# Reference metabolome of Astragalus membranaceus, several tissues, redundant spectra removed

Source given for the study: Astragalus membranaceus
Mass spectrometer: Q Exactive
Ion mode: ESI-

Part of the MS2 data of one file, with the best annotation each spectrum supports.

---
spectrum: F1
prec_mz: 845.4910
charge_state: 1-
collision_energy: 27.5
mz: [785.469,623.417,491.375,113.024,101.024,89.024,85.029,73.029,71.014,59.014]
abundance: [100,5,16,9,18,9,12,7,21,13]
ion: ["C41H69O14- loss of C2H4O2","C35H59O9-",null,"C5H5O3-","C4H5O3-","C3H5O3-","C4H5O2-","C3H5O2-",null,null]
Result: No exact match. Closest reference: 26-(Hexopyranosyloxy)-1,21-dihydroxy-9,19-cyclolanost-24-en-3-yl hexopyranoside, CC(=CCCC(CO)C1CCC2(C)C3CCC4C(C)(C)C(OC5OC(CO)C(O)C(O)C5O)CC(O)C45CC35CCC12C)COC1OC(CO)C(O)C(O)C1O ([M+CH3COO]- 857.4904), shifted by -12.0000 (-C). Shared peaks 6, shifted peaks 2. So [M+CH3COO]- of C41H70O14. The scaffold is a hypothesis.

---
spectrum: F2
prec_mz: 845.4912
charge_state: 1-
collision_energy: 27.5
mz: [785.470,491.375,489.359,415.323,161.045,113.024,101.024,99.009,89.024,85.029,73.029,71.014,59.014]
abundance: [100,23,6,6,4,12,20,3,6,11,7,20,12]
ion: ["C41H69O14- loss of C2H4O2","C30H51O5-","C30H49O5-","C27H43O3-",null,"C5H5O3-","C4H5O3-",null,"C3H5O3-","C4H5O2-","C3H5O2-","C3H3O2-","C2H3O2-"]
Result: Likely formula C41H70O14 ([M+CH3COO]-, ion C43H73O16-).

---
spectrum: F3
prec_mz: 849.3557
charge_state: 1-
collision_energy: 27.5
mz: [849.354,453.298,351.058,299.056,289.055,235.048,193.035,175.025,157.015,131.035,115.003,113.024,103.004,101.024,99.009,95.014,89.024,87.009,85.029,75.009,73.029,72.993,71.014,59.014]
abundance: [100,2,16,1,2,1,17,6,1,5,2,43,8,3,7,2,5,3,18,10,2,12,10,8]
ion: ["precursor",null,"C12H15O12-",null,null,null,"C6H9O7-","C6H7O6-",null,"C5H7O4-","C4H3O4-","C5H5O3-","C3H3O4-","C4H5O3-","C4H3O3-","C5H3O2-","C3H5O3-","C3H3O3-","C4H5O2-","C2H3O3-","C3H5O2-","C2HO3-","C3H3O2-","C2H3O2-"]
Result: Likely formula C42H58O18 ([M-H]-, ion C42H57O18-). Likely class: Prenol lipids.
Candidates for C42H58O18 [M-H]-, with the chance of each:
  Uralsaponin D, CC1(C)C(OC2OC(C(=O)O)C(O)C(O)C2OC2OC(C(=O)O)C(O)C(O)C2O)CCC2(C)C1CCC1(C)C2C(=O)C=C2C3CC4(C(=O)O)CC(OC4=O)C3(C)CCC21C 0.42
  CC12CC(OC1=O)C1(C)CCC3(C)C(=CC(=O)C4C5(C)CCC(OC6OC(C(=O)O)C(O)C(O)C6OC6OC(C(=O)O)C(O)C(O)C6O)C(C)(C(=O)O)C5CCC43C)C1C2 (in silico) 0.03
  not listed 0.55

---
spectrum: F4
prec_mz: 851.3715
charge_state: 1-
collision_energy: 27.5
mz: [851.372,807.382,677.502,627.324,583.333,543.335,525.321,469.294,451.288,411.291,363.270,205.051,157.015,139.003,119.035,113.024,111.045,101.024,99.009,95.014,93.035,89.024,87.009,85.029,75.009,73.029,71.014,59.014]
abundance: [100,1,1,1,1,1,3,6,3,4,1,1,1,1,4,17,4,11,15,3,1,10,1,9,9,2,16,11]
ion: ["precursor","C41H59O16- loss of CO2",null,"C28H51O15-","C27H51O13-","C32H47O7-","C32H45O6-",null,"C29H39O4-","C27H39O3-","C26H35O-","C11H9O4-","C6H5O5-",null,"C4H7O4-","C5H5O3-","C6H7O2-","C4H5O3-","C4H3O3-","C5H3O2-","C6H5O-","C3H5O3-","C3H3O3-","C4H5O2-","C2H3O3-","C3H5O2-","C3H3O2-","C2H3O2-"]
Result: Likely formula C42H60O18 ([M-H]-, ion C42H59O18-).

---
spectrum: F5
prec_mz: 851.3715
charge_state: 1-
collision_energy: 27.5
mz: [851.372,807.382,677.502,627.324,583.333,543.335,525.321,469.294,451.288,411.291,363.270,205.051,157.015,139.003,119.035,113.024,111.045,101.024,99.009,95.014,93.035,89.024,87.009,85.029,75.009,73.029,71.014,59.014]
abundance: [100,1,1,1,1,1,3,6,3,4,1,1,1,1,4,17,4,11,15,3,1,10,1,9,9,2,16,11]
ion: ["precursor","C41H59O16- loss of CO2",null,"C28H51O15-","C27H51O13-","C32H47O7-","C32H45O6-",null,"C29H39O4-","C27H39O3-","C26H35O-","C11H9O4-","C6H5O5-",null,"C4H7O4-","C5H5O3-","C6H7O2-","C4H5O3-","C4H3O3-","C5H3O2-","C6H5O-","C3H5O3-","C3H3O3-","C4H5O2-","C2H3O3-","C3H5O2-","C3H3O2-","C2H3O2-"]
Result: Likely formula C42H60O18 ([M-H]-, ion C42H59O18-).

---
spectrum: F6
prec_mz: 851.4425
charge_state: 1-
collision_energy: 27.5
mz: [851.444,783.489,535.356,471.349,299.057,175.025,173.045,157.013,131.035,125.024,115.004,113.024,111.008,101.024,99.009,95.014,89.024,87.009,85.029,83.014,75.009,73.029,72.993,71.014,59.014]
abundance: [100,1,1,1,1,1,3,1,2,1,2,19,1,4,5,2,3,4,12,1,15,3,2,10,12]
ion: ["precursor",null,null,"C30H47O4-",null,null,"C7H9O5-",null,"C5H7O4-",null,"C4H3O4-","C5H5O3-",null,"C4H5O3-","C4H3O3-","C5H3O2-","C3H5O3-","C3H3O3-","C4H5O2-",null,"C2H3O3-","C3H5O2-","C2HO3-","C3H3O2-","C2H3O2-"]
Result: Likely formula C44H68O16 ([M-H]-, ion C44H67O16-). Likely class: Prenol lipids.
Candidates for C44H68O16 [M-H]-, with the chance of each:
  CC(=O)OCC1OC(OC(=O)C23CCC(C)(C)CC2C2=CCC4C5(C)CCC(OC6OC(C(=O)O)C(O)C(O)C6O)C(C)(CO)C5CCC4(C)C2(C)CC3)C(O)C(O)C1O (in silico) 0.13
  not listed 0.87

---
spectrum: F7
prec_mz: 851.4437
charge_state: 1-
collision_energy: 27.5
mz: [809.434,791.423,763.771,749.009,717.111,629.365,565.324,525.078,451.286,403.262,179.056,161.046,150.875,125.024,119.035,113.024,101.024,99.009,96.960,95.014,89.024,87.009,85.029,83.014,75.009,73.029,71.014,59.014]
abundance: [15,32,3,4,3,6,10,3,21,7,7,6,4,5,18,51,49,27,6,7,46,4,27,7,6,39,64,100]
ion: ["C42H65O15- loss of C2H2O","C42H63O14- loss of C2H4O2",null,null,null,null,"C27H49O12-",null,"C29H39O4-",null,"C6H11O6-","C6H9O5-",null,"C6H5O3-","C4H7O4-","C5H5O3-","C4H5O3-","C4H3O3-",null,"C5H3O2-","C3H5O3-","C3H3O3-","C4H5O2-","C4H3O2-","C2H3O3-","C3H5O2-","C3H3O2-","C2H3O2-"]
Result: The ion is C44H67O16-.

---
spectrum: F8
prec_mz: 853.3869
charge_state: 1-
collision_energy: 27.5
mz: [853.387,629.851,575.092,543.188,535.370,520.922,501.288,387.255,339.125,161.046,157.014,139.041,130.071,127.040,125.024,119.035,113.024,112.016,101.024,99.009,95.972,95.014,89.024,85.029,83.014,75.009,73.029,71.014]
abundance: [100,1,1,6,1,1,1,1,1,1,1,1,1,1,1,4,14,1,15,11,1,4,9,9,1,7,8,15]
ion: ["precursor",null,"C22H23O18-","C28H31O11-",null,null,"C29H41O7-","C24H35O4-","C20H19O5-","C6H9O5-","C6H5O5-","C7H7O3-",null,"C6H7O3-","C6H5O3-","C4H7O4-","C5H5O3-",null,"C4H5O3-","C4H3O3-",null,"C5H3O2-","C3H5O3-","C4H5O2-","C4H3O2-","C2H3O3-","C3H5O2-","C3H3O2-"]
Result: Likely formula C42H62O18 ([M-H]-, ion C42H61O18-).

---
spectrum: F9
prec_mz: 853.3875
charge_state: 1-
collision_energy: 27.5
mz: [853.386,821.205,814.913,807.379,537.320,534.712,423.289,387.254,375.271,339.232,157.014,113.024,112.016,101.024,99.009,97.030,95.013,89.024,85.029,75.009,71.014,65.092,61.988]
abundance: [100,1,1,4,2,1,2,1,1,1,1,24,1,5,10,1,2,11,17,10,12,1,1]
ion: ["precursor",null,null,null,null,null,null,"C24H35O4-","C27H35O-",null,"C6H5O5-","C5H5O3-",null,"C4H5O3-","C4H3O3-","C5H5O2-","C5H3O2-","C3H5O3-","C4H5O2-","C2H3O3-","C3H3O2-",null,null]
Result: Likely formula C42H62O18 ([M-H]-, ion C42H61O18-).

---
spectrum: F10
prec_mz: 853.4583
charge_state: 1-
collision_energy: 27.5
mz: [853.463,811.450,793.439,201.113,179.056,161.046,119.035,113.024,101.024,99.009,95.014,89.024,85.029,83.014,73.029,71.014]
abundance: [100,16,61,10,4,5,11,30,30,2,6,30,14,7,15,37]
ion: ["precursor",null,"C42H65O14- loss of C2H4O2",null,null,null,"C4H7O4-","C5H5O3-","C4H5O3-","C4H3O3-","C5H3O2-","C3H5O3-","C4H5O2-","C4H3O2-","C3H5O2-","C3H3O2-"]
Result: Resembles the [M+HCOO]- spectrum of Zingibroside R1 (CC1(C)CCC2(C(=O)O)CCC3(C)C(=CCC4C5(C)CCC(OC6OC(C(=O)O)C(O)C(O)C6OC6OC(CO)C(O)C(O)C6O)C(C)(C)C5CCC43C)C2C1, m/z 839.4435); the precursor differs by +CH2. (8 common, 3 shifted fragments) Ion C44H69O16-, neutral C43H68O14. The scaffold is a hypothesis.

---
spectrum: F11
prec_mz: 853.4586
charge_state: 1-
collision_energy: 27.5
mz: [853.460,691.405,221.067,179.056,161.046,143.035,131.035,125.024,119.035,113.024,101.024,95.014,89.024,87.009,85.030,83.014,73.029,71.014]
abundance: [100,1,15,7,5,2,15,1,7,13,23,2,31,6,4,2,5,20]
ion: ["precursor",null,null,null,"C6H9O5-","C6H7O4-","C5H7O4-","C6H5O3-","C4H7O4-","C5H5O3-","C4H5O3-","C5H3O2-","C3H5O3-","C3H3O3-","C4H5O2-","C4H3O2-","C3H5O2-","C3H3O2-"]
Result: Level 3: related to the [M+HCOO]- ion of Cauloside C, CC1(C)CCC2(C(=O)O)CCC3(C)C(=CCC4C5(C)CCC(OC6OCC(O)C(O)C6OC6OC(CO)C(O)C(O)C6O)C(C)(CO)C5CCC43C)C2C1, with +C2H2O (+42.0106 Da). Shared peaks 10, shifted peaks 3. Likely C43H68O14, observed as [M+HCOO]-. The link is tentative.

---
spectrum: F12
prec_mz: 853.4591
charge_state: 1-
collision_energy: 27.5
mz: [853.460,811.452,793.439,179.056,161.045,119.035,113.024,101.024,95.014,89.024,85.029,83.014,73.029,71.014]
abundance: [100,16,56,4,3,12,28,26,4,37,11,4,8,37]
ion: ["precursor",null,"C42H65O14- loss of C2H4O2",null,null,"C4H7O4-","C5H5O3-","C4H5O3-","C5H3O2-","C3H5O3-","C4H5O2-","C4H3O2-","C3H5O2-","C3H3O2-"]
Result: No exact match. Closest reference: Zingibroside R1, CC1(C)CCC2(C(=O)O)CCC3(C)C(=CCC4C5(C)CCC(OC6OC(C(=O)O)C(O)C(O)C6OC6OC(CO)C(O)C(O)C6O)C(C)(C)C5CCC43C)C2C1 ([M+HCOO]- 839.4435), shifted by +14.0157 (+CH2). (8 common, 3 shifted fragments) Ion C44H69O16-, neutral C43H68O14. The scaffold is a hypothesis.

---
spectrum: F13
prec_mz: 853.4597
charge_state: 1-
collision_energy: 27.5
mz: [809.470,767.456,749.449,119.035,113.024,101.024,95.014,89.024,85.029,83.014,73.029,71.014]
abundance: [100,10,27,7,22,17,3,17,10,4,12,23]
ion: ["C43H69O14- loss of CO2",null,"C41H65O12-","C4H7O4-","C5H5O3-","C4H5O3-",null,"C3H5O3-","C4H5O2-",null,"C3H5O2-","C3H3O2-"]
Result: Likely formula C44H70O16 ([M-H]-, ion C44H69O16-).

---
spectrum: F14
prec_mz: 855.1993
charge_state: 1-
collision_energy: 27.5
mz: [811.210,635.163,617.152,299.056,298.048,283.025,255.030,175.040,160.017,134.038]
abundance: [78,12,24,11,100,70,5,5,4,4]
ion: ["C39H39O19- loss of CO2","C29H31O16-","C29H29O15-","C16H11O6-","C16H10O6-•",null,null,"C10H7O3-",null,null]
Result: Likely formula C40H40O21 ([M-H]-, ion C40H39O21-). Likely class: Flavonoids.

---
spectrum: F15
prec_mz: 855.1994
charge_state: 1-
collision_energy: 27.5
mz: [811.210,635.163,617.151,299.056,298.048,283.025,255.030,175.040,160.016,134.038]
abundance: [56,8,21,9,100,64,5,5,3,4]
ion: ["C39H39O19- loss of CO2","C29H31O16-","C29H29O15-","C16H11O6-","C16H10O6-•",null,null,"C10H7O3-",null,null]
Result: Likely formula C40H40O21 ([M-H]-, ion C40H39O21-). Likely class: Flavonoids.

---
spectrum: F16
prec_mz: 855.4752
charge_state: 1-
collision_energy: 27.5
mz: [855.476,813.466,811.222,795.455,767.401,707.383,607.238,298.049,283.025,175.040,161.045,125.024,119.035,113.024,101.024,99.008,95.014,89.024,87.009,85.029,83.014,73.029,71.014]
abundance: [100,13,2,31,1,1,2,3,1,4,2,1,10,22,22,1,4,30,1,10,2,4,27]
ion: ["precursor","C42H69O15- loss of C2H2O",null,"C42H67O14- loss of C2H4O2",null,null,null,null,null,"C10H7O3-","C6H9O5-",null,"C4H7O4-","C5H5O3-","C4H5O3-",null,"C5H3O2-","C3H5O3-",null,"C4H5O2-","C4H3O2-","C3H5O2-","C3H3O2-"]
Result: The ion is C44H71O16-.

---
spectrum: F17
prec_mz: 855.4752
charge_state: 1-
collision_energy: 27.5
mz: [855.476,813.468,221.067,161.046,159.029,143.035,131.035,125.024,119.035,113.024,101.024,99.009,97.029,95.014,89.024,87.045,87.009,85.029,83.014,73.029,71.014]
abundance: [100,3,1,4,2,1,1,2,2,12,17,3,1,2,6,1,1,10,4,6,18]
ion: ["precursor","C42H69O15- loss of C2H2O",null,"C6H9O5-","C6H7O5-","C6H7O4-","C5H7O4-","C6H5O3-","C4H7O4-","C5H5O3-","C4H5O3-","C4H3O3-","C5H5O2-","C5H3O2-","C3H5O3-","C4H7O2-","C3H3O3-","C4H5O2-","C4H3O2-","C3H5O2-","C3H3O2-"]
Result: Likely formula C44H72O16 ([M-H]-, ion C44H71O16-).

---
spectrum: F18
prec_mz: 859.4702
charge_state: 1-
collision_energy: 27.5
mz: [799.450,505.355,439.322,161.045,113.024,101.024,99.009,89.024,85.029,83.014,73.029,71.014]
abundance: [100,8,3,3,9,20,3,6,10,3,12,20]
ion: [null,null,null,"C6H9O5-","C5H5O3-","C4H5O3-",null,"C3H5O3-","C4H5O2-",null,null,null]
Result: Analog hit: 26-(Hexopyranosyloxy)-1,21-dihydroxy-9,19-cyclolanost-24-en-3-yl hexopyranoside | CC(=CCCC(CO)C1CCC2(C)C3CCC4C(C)(C)C(OC5OC(CO)C(O)C(O)C5O)CC(O)C45CC35CCC12C)COC1OC(CO)C(O)C(O)C1O | [M+CH3COO]- | delta +1.9793 | +O -CH2. 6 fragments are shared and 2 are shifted. Likely C41H68O15, observed as [M+CH3COO]-. The link is tentative.

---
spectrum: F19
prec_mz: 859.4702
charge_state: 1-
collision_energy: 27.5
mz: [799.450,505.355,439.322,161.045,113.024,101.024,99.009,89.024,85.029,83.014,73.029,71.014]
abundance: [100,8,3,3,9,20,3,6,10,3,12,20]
ion: [null,null,null,"C6H9O5-","C5H5O3-","C4H5O3-",null,"C3H5O3-","C4H5O2-",null,null,null]
Result: Level 3: related to the [M+CH3COO]- ion of 26-(Hexopyranosyloxy)-1,21-dihydroxy-9,19-cyclolanost-24-en-3-yl hexopyranoside, CC(=CCCC(CO)C1CCC2(C)C3CCC4C(C)(C)C(OC5OC(CO)C(O)C(O)C5O)CC(O)C45CC35CCC12C)COC1OC(CO)C(O)C(O)C1O, with +O -CH2 (+1.9793 Da). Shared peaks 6, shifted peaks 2. Likely C41H68O15, observed as [M+CH3COO]-. The link is tentative.

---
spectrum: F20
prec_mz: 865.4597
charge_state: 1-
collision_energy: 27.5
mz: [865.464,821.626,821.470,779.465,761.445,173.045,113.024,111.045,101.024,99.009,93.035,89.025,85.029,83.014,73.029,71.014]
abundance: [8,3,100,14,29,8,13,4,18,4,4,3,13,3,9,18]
ion: ["precursor",null,"C44H69O14- loss of CO2",null,null,"C7H9O5-","C5H5O3-","C6H7O2-","C4H5O3-","C4H3O3-",null,null,"C4H5O2-",null,"C3H5O2-","C3H3O2-"]
Result: Likely formula C45H70O16 ([M-H]-, ion C45H69O16-).
